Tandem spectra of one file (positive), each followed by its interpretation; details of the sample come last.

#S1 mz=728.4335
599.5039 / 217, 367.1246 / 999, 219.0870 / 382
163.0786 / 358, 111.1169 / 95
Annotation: No confident match or formula. It comes off at 353 s.

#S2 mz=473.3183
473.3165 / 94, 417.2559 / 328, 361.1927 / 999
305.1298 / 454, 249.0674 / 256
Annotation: Likely formula C29H45O3P ([M+H]+, ion C29H46O3P+). Likely class: Benzene and substituted derivatives. Confidence 0.92. It comes off at 358 s.
Ranked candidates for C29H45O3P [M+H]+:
- CC(C)(C)c1ccc(OP(C)(=O)Oc2ccc(C(C)(C)C)cc2C(C)(C)C)c(C(C)(C)C)c1 (0.25)
- bis(2,4-ditert-butylphenyl) methyl phosphite, COP(Oc1ccc(C(C)(C)C)cc1C(C)(C)C)Oc1ccc(C(C)(C)C)cc1C(C)(C)C (0.14)
- Cc1cc(C(C)(C)C)c(OP(O)Oc2ccc(C(C)(C)C)cc2C(C)(C)C)c(C(C)(C)C)c1 (0.11)
- something else (0.50)
Annotated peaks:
- 249.0674 C13H14O3P+
- 305.1298 C17H22O3P+
- 361.1927 C21H30O3P+
- 417.2559 C25H38O3P+ loss of C4H8
- 473.3165 C29H46O3P+ precursor

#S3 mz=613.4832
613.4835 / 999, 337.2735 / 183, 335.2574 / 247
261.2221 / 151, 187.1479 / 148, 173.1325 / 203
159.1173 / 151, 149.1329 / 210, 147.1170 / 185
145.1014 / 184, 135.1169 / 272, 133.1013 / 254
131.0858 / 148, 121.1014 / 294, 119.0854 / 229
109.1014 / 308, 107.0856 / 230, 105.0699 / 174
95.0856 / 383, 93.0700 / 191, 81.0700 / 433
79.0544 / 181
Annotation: Likely formula C39H64O5 ([M+H]+, ion C39H65O5+). Confidence 0.95. It comes off at 367 s.
Annotated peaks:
- 79.0544 C6H7+
- 81.0700 C6H9+
- 93.0700 C7H9+
- 95.0856 C7H11+
- 105.0699 C8H9+
- 107.0856 C8H11+
- 109.1014 C8H13+
- 119.0854 C9H11+
- 121.1014 C9H13+
- 131.0858 C10H11+
- 133.1013 C10H13+
- 135.1169 C10H15+
- 145.1014 C11H13+
- 147.1170 C11H15+
- 149.1329 C11H17+
- 159.1173 C12H15+
- 173.1325 C13H17+
- 187.1479 C14H19+
- 261.2221 C18H29O+
- 335.2574 C21H35O3+
- 337.2735 C21H37O3+
- 613.4835 C39H65O5+ precursor

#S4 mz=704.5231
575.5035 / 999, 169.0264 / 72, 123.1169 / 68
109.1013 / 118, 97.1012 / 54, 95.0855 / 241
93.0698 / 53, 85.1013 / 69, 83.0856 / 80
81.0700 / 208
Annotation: The ion is C38H75NO8P+. Likely class: Glycerophospholipids. Confidence 1.00. It comes off at 381 s.
Annotated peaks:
- 81.0700 C6H9+
- 83.0856 C6H11+
- 85.1013 C6H13+
- 93.0698 C7H9+
- 95.0855 C7H11+
- 97.1012 C7H13+
- 109.1013 C8H13+
- 123.1169 C9H15+
- 169.0264 C4H10O5P+
- 575.5035 C37H67O4+

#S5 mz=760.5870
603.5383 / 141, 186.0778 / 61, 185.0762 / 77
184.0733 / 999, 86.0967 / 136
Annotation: Lipid: PC 34:1 (C42H82NO8P, [M+H]+). It comes off at 381 s.
Annotated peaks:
- 86.0967 C5H12N+
- 184.0733 C5H15NO4P+

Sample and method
Species: Cucumis melo and Pseudomonas chlororaphis
MS platform: Q Exactive
Preparation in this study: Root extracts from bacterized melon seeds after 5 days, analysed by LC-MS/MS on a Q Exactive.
Strain: FZB42
Time: 5 days
Setting: root position: inicio
Material: seed root
Dataset: Bacterized roots 3
MassIVE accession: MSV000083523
